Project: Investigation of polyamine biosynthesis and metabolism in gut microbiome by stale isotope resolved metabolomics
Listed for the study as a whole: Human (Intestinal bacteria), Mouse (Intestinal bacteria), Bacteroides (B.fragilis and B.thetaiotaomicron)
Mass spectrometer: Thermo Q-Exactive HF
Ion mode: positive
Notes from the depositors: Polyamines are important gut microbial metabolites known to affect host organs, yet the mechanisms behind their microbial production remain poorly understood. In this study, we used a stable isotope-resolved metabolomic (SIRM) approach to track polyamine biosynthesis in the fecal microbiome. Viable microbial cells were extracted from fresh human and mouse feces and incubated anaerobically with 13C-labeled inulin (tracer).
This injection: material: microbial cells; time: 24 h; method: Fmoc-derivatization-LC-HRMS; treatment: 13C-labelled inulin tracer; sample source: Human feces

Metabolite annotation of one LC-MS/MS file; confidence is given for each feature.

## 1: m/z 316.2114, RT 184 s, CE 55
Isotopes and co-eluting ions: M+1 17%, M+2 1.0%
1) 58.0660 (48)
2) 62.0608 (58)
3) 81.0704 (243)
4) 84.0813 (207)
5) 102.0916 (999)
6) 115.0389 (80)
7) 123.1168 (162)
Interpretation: Ion C16H30NO5+, likely [M+H]+ of C16H29NO5; structure open.
Peak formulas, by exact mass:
123.1168: C9H15+
115.0389: C5H7O3+
102.0916: C5H12NO+
84.0813: C5H10N+
81.0704: C6H9+
62.0608: C2H8NO+
58.0660: C3H8N+

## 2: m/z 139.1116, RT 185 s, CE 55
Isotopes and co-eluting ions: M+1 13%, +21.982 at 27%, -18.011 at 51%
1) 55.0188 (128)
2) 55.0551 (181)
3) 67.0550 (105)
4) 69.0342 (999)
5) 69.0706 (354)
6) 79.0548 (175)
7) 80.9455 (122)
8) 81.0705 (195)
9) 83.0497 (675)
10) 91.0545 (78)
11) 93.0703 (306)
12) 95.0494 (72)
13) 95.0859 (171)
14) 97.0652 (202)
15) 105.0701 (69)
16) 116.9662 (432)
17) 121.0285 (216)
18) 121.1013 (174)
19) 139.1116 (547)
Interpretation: Composition C9H15O+; not identified further. Possibly formed in the source.
Peak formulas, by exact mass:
139.1116: precursor
121.1013: C9H13+
105.0701: C8H9+
97.0652: C6H9O+
95.0859: C7H11+
95.0494: C6H7O+
93.0703: C7H9+
91.0545: C7H7+
83.0497: C5H7O+
81.0705: C6H9+
79.0548: C6H7+
69.0706: C5H9+
69.0342: C4H5O+
67.0550: C5H7+
55.0551: C4H7+
55.0188: C3H3O+

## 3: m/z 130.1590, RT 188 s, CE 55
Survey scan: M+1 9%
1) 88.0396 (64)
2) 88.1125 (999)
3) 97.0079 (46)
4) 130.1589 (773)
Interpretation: Composition C8H20N+; not identified further.
Peak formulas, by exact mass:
130.1589: precursor
88.1125: C5H14N+

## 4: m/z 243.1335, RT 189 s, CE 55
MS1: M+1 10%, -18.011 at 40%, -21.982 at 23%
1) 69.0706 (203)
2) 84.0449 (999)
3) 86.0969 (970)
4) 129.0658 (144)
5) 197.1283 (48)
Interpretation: Composition C11H19N2O4+; not identified further.
Peak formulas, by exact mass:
197.1283: C10H17N2O2+
129.0658: C5H9N2O2+
86.0969: C5H12N+
84.0449: C4H6NO+
69.0706: C5H9+

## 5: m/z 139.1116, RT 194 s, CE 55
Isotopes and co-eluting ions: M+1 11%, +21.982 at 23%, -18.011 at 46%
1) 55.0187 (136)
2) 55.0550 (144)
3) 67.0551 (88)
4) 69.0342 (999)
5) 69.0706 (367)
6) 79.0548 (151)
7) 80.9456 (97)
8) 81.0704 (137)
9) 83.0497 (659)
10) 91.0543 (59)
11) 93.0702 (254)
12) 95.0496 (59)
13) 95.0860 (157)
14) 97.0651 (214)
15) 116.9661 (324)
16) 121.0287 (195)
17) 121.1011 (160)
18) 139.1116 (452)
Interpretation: Ion C9H15O+, likely [M+H]+ of C9H14O; structure open.
Peak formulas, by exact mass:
139.1116: precursor
121.1011: C9H13+
97.0651: C6H9O+
95.0860: C7H11+
95.0496: C6H7O+
93.0702: C7H9+
91.0543: C7H7+
83.0497: C5H7O+
81.0704: C6H9+
79.0548: C6H7+
69.0706: C5H9+
69.0342: C4H5O+
67.0551: C5H7+
55.0550: C4H7+
55.0187: C3H3O+
Structure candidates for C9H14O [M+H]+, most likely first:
3,6-dimethylhept-5-en-1-yn-3-ol, C#CC(C)(O)CC=C(C)C, p=0.05
Isophorone, CC1=CC(=O)CC(C)(C)C1, p=0.05
none of these, p=0.90

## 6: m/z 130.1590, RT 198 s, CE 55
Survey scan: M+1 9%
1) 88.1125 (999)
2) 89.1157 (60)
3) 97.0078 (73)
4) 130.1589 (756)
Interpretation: Composition C8H20N+; not identified further.
Peak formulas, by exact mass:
130.1589: precursor
88.1125: C5H14N+

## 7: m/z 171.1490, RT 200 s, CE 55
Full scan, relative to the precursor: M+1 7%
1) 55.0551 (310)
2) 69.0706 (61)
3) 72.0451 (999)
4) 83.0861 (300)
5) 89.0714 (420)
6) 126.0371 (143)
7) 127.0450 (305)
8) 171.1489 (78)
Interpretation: Ion C9H19N2O+, likely [M+H]+ of C9H18N2O; structure open.
Peak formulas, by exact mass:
171.1489: precursor
89.0714: C3H9N2O+
83.0861: C6H11+
72.0451: C3H6NO+
69.0706: C5H9+
55.0551: C4H7+
Structure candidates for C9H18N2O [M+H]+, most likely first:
3-Cyclohexyl-1,1-dimethylurea, CN(C)C(=O)NC1CCCCC1, p=0.25
none of these, p=0.75

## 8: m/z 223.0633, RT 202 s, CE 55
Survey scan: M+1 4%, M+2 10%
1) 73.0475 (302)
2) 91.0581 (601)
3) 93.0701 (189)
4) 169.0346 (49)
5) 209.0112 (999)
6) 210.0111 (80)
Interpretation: Unassigned.

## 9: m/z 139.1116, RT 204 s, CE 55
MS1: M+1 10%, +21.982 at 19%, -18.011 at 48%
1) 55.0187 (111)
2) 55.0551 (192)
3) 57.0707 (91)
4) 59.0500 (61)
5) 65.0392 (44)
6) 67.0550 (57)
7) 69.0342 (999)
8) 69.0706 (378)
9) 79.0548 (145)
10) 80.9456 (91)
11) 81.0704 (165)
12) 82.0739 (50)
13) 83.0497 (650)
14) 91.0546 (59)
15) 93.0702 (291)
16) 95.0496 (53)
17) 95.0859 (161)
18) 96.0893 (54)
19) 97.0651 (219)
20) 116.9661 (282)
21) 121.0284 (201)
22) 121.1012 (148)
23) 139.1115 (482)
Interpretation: Ion C9H15O+, likely [M+H]+ of C9H14O; structure open.
Peak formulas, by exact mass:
139.1115: precursor
121.1012: C9H13+
97.0651: C6H9O+
95.0859: C7H11+
95.0496: C6H7O+
93.0702: C7H9+
91.0546: C7H7+
83.0497: C5H7O+
81.0704: C6H9+
79.0548: C6H7+
69.0706: C5H9+
69.0342: C4H5O+
67.0550: C5H7+
65.0392: C5H5+
59.0500: C3H7O+
57.0707: C4H9+
55.0551: C4H7+
55.0187: C3H3O+
Structure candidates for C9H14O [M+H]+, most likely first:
3,6-dimethylhept-5-en-1-yn-3-ol, C#CC(C)(O)CC=C(C)C, p=0.05
Isophorone, CC1=CC(=O)CC(C)(C)C1, p=0.05
none of these, p=0.90

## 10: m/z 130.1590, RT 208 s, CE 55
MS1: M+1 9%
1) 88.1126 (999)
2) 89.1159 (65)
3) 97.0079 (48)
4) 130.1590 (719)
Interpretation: Composition C8H20N+; not identified further. Likely class: Organonitrogen compounds.
Peak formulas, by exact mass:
130.1590: precursor
88.1126: C5H14N+

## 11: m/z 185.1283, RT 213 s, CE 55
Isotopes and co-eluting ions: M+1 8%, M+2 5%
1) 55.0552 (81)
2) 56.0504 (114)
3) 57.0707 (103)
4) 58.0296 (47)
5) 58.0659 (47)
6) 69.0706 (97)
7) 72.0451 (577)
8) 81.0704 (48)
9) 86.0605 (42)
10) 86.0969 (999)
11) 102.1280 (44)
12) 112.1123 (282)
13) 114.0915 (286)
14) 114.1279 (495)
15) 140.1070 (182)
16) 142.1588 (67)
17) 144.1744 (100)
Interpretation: Ion C9H17N2O2+, likely [M+H]+ of C9H16N2O2; structure open. Likely class: Carboxylic acids and derivatives.
Peak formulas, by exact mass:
140.1070: C8H14NO+
114.1279: C7H16N+
114.0915: C6H12NO+
112.1123: C7H14N+
102.1280: C6H16N+
86.0969: C5H12N+
86.0605: C4H8NO+
81.0704: C6H9+
72.0451: C3H6NO+
69.0706: C5H9+
58.0659: C3H8N+
58.0296: C2H4NO+
57.0707: C4H9+
56.0504: C3H6N+
55.0552: C4H7+
Structure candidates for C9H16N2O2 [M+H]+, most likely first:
3-[(2S)-Butan-2-yl]-6-methylpiperazine-2,5-dione, CCC(C)C1NC(=O)C(C)NC1=O, p=0.32
3-methyl-6-(2-methylpropyl)piperazine-2,5-dione, CC(C)CC1NC(=O)C(C)NC1=O, p=0.07
none of these, p=0.61

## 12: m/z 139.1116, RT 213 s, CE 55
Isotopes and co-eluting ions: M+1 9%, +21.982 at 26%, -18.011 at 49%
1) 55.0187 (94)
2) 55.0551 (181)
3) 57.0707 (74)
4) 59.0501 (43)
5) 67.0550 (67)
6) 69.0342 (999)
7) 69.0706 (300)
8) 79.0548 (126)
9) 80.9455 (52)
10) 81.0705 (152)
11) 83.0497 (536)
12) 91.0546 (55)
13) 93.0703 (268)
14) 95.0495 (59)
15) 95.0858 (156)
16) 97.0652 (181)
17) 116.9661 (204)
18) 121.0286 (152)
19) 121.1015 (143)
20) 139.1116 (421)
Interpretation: Ion C9H15O+, likely [M+H]+ of C9H14O; structure open.
Peak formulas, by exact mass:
139.1116: precursor
121.1015: C9H13+
97.0652: C6H9O+
95.0858: C7H11+
95.0495: C6H7O+
93.0703: C7H9+
91.0546: C7H7+
83.0497: C5H7O+
81.0705: C6H9+
79.0548: C6H7+
69.0706: C5H9+
69.0342: C4H5O+
67.0550: C5H7+
59.0501: C3H7O+
57.0707: C4H9+
55.0551: C4H7+
55.0187: C3H3O+
Structure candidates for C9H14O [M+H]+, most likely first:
3,6-dimethylhept-5-en-1-yn-3-ol, C#CC(C)(O)CC=C(C)C, p=0.05
Isophorone, CC1=CC(=O)CC(C)(C)C1, p=0.05
none of these, p=0.90

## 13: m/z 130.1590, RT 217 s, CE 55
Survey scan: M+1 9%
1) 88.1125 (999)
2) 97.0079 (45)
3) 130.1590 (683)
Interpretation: Composition C8H20N+; not identified further.
Peak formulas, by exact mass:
130.1590: precursor
88.1125: C5H14N+

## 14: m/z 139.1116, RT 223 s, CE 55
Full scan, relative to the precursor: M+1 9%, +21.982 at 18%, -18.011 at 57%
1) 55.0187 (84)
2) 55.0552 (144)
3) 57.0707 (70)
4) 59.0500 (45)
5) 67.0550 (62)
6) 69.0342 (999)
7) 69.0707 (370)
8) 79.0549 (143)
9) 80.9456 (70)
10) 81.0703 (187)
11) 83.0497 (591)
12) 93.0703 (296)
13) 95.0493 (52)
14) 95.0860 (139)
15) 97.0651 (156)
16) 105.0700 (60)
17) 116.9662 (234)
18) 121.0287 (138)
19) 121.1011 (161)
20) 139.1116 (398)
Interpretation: Ion C9H15O+, likely [M+H]+ of C9H14O; structure open.
Peak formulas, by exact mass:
139.1116: precursor
121.1011: C9H13+
105.0700: C8H9+
97.0651: C6H9O+
95.0860: C7H11+
95.0493: C6H7O+
93.0703: C7H9+
83.0497: C5H7O+
81.0703: C6H9+
79.0549: C6H7+
69.0707: C5H9+
69.0342: C4H5O+
67.0550: C5H7+
59.0500: C3H7O+
57.0707: C4H9+
55.0552: C4H7+
55.0187: C3H3O+
Structure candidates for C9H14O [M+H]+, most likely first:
3,6-dimethylhept-5-en-1-yn-3-ol, C#CC(C)(O)CC=C(C)C, p=0.05
Isophorone, CC1=CC(=O)CC(C)(C)C1, p=0.05
none of these, p=0.90

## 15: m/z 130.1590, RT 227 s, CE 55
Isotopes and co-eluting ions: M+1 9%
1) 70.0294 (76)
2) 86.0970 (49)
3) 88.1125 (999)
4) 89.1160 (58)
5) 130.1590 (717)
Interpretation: Composition C8H20N+; not identified further. Likely class: Organonitrogen compounds.
Peak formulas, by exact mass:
130.1590: precursor
88.1125: C5H14N+
86.0970: C5H12N+

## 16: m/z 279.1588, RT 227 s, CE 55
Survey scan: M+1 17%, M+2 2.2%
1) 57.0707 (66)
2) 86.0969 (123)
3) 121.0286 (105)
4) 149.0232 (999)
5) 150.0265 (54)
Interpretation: [M+H]+, C16H22O4, CCCCOC(=O)c1ccccc1C(=O)OCCCC, Dibutyl phthalate [level 2] Ambiguous: Diisobutyl phthalate (CC(C)COC(=O)c1ccccc1C(=O)OCC(C)C) fits too.
Peak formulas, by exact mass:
149.0232: C8H5O3+
121.0286: C7H5O2+
57.0707: C4H9+

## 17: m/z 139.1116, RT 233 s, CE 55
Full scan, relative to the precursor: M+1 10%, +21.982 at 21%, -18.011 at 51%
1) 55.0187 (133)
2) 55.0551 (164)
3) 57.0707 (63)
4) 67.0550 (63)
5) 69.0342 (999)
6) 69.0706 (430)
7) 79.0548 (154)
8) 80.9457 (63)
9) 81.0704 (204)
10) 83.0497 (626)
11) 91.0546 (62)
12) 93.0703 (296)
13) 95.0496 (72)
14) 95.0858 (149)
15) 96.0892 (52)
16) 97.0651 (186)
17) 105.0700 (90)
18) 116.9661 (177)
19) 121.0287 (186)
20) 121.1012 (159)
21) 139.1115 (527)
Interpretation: Ion C9H15O+, likely [M+H]+ of C9H14O; structure open.
Peak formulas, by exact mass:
139.1115: precursor
121.1012: C9H13+
105.0700: C8H9+
97.0651: C6H9O+
95.0858: C7H11+
95.0496: C6H7O+
93.0703: C7H9+
91.0546: C7H7+
83.0497: C5H7O+
81.0704: C6H9+
79.0548: C6H7+
69.0706: C5H9+
69.0342: C4H5O+
67.0550: C5H7+
57.0707: C4H9+
55.0551: C4H7+
55.0187: C3H3O+
Structure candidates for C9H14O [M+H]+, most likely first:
3,6-dimethylhept-5-en-1-yn-3-ol, C#CC(C)(O)CC=C(C)C, p=0.05
Isophorone, CC1=CC(=O)CC(C)(C)C1, p=0.05
none of these, p=0.90

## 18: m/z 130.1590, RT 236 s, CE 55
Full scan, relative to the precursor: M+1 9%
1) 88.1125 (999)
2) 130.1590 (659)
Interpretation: Composition C8H20N+; not identified further.
Peak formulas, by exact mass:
130.1590: precursor
88.1125: C5H14N+

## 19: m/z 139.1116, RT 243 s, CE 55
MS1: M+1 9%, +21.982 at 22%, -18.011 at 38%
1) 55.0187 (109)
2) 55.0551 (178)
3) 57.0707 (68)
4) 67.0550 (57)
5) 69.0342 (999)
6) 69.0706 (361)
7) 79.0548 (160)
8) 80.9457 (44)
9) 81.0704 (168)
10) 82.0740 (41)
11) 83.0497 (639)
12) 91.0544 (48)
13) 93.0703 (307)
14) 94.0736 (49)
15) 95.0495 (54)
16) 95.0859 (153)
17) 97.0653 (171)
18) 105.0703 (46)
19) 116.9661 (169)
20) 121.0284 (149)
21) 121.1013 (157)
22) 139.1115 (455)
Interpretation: Ion C9H15O+, likely [M+H]+ of C9H14O; structure open.
Peak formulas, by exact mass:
139.1115: precursor
121.1013: C9H13+
105.0703: C8H9+
97.0653: C6H9O+
95.0859: C7H11+
95.0495: C6H7O+
93.0703: C7H9+
91.0544: C7H7+
83.0497: C5H7O+
81.0704: C6H9+
79.0548: C6H7+
69.0706: C5H9+
69.0342: C4H5O+
67.0550: C5H7+
57.0707: C4H9+
55.0551: C4H7+
55.0187: C3H3O+
Structure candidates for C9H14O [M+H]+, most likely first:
3,6-dimethylhept-5-en-1-yn-3-ol, C#CC(C)(O)CC=C(C)C, p=0.05
Isophorone, CC1=CC(=O)CC(C)(C)C1, p=0.05
none of these, p=0.90

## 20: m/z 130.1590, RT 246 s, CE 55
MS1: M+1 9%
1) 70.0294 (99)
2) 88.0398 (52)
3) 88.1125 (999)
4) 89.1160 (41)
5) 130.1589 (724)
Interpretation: Composition C8H20N+; not identified further. Likely class: Organonitrogen compounds.
Peak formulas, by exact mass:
130.1589: precursor
88.1125: C5H14N+
